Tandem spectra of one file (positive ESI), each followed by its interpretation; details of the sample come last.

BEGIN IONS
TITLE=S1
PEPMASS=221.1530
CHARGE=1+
57.0706 71 C4H9+
81.0702 26 C6H9+
83.0861 29 C6H11+
95.0858 40 C7H11+
107.0859 34 C8H11+
109.1012 42 C8H13+
111.0806 81 C7H11O+
119.0856 17 C9H11+
121.0648 35 C8H9O+
121.1013 18 C9H13+
133.1011 21 C10H13+
137.0960 56 C9H13O+
153.0910 54 C9H13O2+
158.0809 68
165.0908 53 C10H13O2+
175.1480 60 C13H19+
193.1586 100 C13H21O+
221.1529 73 C14H21O2+ (precursor)
END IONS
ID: Composition C14H21O2+; not identified further. (p = 1.00). Eluted at 290 s.

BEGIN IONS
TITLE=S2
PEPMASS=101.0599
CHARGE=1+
55.0186 6 C3H3O+
55.0550 100 C4H7+
56.0502 13
56.9655 4
57.0342 5 C3H5O+
57.0706 5 C4H9+
59.0499 35 C3H7O+
60.0451 41
73.0289 6 C3H5O2+
74.0605 4
83.0496 38 C5H7O+
83.0859 3
85.0288 14 C4H5O2+
88.0234 3
89.0022 5
98.0075 13
101.0599 52 C5H9O2+ (precursor)
END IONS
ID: Composition C5H9O2+; not identified further. Possibly formed in the source. (p = 0.90). Eluted at 293 s.

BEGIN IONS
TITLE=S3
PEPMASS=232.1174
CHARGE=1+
70.0656 18 C4H8N+
71.0496 8 C4H7O+
74.0970 19 C4H12N+
84.0446 15 C4H6NO+
84.0811 14 C5H10N+
86.0604 17 C4H8NO+
86.0970 30 C5H12N+
88.0761 35 C4H10NO+
97.0288 17 C5H5O2+
98.0603 17 C5H8NO+
126.0548 93 C6H8NO2+
144.0290 29 C5H6NO4+
144.0655 100 C6H10NO3+
144.1022 16 C7H14NO2+
158.0267 8
186.0755 14 C8H12NO4+
214.1061 19
232.1166 31 C10H18NO5+ (precursor)
END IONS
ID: Composition C10H18NO5+; not identified further. (p = 0.99). Eluted at 298 s.

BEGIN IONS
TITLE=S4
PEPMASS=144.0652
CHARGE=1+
55.0550 5 C4H7+
56.0502 10 C3H6N+
70.0657 12 C4H8N+
71.0497 27 C4H7O+
81.0339 9 C5H5O+
84.0448 8 C4H6NO+
84.9601 30
85.0288 13 C4H5O2+
98.0603 78 C5H8NO+
98.0966 16
99.0443 100 C5H7O2+
102.0552 11 C4H8NO2+
102.9704 7
120.0235 8
121.9663 10
126.0548 11 C6H8NO2+
127.0389 33 C6H7O3+
144.0653 48 C6H10NO3+ (precursor)
END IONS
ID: Composition C6H10NO3+; not identified further. Possibly formed in the source. (p = 0.98). Eluted at 291 s.

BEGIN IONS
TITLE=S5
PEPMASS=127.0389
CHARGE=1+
53.0394 5 C4H5+
55.0185 5 C3H3O+
67.0548 3
71.0497 10 C4H7O+
80.0500 4
81.0339 24 C5H5O+
81.0703 9
82.0655 12
84.0447 18
84.0809 4
85.0288 8 C4H5O2+
99.0443 9 C5H7O2+
108.0445 18
109.0285 61 C6H5O2+
109.0399 9
109.1012 5
110.0238 30
127.0391 100 C6H7O3+ (precursor)
END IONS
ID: Composition C6H7O3+; not identified further. (p = 0.98). Eluted at 297 s.

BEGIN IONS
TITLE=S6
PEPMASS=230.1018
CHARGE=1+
69.0340 6 C4H5O+
70.0656 17 C4H8N+
81.0340 22 C5H5O+
86.0604 100 C4H8NO+
86.0966 6 C5H12N+
97.0287 38 C5H5O2+
98.0603 98 C5H8NO+
100.0758 6 C5H10NO+
109.0284 6 C6H5O2+
126.0551 6 C6H8NO2+
142.0857 12 C7H12NO2+
159.0760 7
166.0859 8 C9H12NO2+
182.0810 60 C9H12NO3+
184.1077 7
194.0810 95 C10H12NO3+
212.0912 57 C10H14NO4+
213.1957 8
END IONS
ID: Composition C10H16NO5+; not identified further. (p = 1.00). Eluted at 300 s.
Chance of each structure for C10H17NO6 [M+H-H2O]+: 1-[(2,3,4,5-tetrahydroxyoxan-2-yl)methyl]pyrrolidin-2-one, O=C1CCCN1CC1(O)OCC(O)C(O)C1O, p=21% | O=C1CCCN1CC1(O)OC(CO)C(O)C1O (in silico), p=8% | something else, p=71%

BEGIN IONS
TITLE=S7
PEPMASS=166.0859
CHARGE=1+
84.9601 6
108.0446 7 C6H6NO+
120.0808 100 C8H10N+
121.0651 4
131.0492 3
138.0547 8 C7H8NO2+
142.9668 4
166.0862 23 C9H12NO2+ (precursor)
END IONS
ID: C9H12NO2+; most likely C9H11NO2 as [M+H]+. No structure assigned. (p = 0.97). Eluted at 301 s.
Chance of each structure for C9H11NO2 [M+H]+: Phenylalanine, NC(Cc1ccccc1)C(=O)O, p=37% | something else, p=63%

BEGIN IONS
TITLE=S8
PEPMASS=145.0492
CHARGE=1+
71.0497 26 C4H7O+
81.0339 9 C5H5O+
85.0287 10 C4H5O2+
98.0604 3
98.0968 5
99.0443 100 C5H7O2+
118.0651 7
121.9661 8
127.0389 31 C6H7O3+
145.0493 31 C6H9O4+ (precursor)
END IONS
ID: Composition C6H9O4+; not identified further. (p = 1.00). Eluted at 299 s.

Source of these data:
Source: Mus musculus
Study design: Study of the effect of hyperoside (hyperin) on lipid metabolism in high-fat diet fed mice, using a multi-omics strategy including metabolomics, transcriptomics and gut flora analysis.
Treatment: high-fat diet
Dataset: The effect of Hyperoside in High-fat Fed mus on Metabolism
